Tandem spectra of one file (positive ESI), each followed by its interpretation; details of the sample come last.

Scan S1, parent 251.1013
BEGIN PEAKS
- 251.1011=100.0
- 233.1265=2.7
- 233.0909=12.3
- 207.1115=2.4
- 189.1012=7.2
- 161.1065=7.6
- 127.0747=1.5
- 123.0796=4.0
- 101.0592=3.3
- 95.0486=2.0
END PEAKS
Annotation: Fragments: 233.0909 C12H13N2O3+, 161.1065 C10H13N2+. Composition C12H15N2O4+; not identified further. Retention 1.4 min.

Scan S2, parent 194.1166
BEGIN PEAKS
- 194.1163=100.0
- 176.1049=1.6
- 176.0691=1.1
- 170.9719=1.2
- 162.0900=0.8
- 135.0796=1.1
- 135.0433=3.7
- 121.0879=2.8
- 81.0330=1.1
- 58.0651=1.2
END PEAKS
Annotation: Assigned ions: 135.0433 C8H7O2+, 58.0651 C3H8N+. Composition C11H16NO2+; not identified further. Retention 1.4 min.
Candidates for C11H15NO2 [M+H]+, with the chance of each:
  3,4-Methylenedioxy-N-methylamphetamine (MDMA), CNC(C)Cc1ccc2c(c1)OCO2: 49%
  none of these: 51%

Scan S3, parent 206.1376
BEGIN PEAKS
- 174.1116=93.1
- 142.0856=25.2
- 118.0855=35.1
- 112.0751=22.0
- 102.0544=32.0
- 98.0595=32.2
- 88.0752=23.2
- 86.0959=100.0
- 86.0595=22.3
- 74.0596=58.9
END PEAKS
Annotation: Fragment formulas: 174.1116 C8H16NO3+, 118.0855 C5H12NO2+, 86.0959 C5H12N+, 74.0596 C3H8NO+. Likely formula C9H19NO4 ([M+H]+, ion C9H20NO4+). Retention 1.4 min.
Candidates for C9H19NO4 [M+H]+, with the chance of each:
  CC(C)CC(NC(C)C(O)O)C(=O)O: 18%
  CCC(C)C(NC(C)C(O)O)C(=O)O: 4%
  none of these: 78%

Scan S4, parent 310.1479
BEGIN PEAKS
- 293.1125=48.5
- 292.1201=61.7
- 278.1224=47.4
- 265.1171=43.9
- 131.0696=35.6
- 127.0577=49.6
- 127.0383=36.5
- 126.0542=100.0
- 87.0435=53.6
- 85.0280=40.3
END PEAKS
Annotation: Composition C12H24NO8+; not identified further. This ion alone may not settle the call. Retention 1.5 min.

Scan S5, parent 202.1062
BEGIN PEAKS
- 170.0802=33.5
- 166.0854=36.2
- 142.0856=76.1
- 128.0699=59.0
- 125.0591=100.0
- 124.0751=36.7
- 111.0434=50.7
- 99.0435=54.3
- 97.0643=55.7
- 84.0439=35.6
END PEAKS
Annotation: Fragments: 142.0856 C7H12NO2+, 128.0699 C6H10NO2+, 125.0591 C7H9O2+, 111.0434 C6H7O2+, 99.0435 C5H7O2+, 97.0643 C6H9O+. Composition C9H16NO4+; not identified further. May be an in-source fragment. Retention 1.4 min.

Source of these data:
Source given for the study: environmental samples
Method: laboratory 30
Extract: PPL solid-phase extraction
Material: algae extract 5% in marine DOM
Title: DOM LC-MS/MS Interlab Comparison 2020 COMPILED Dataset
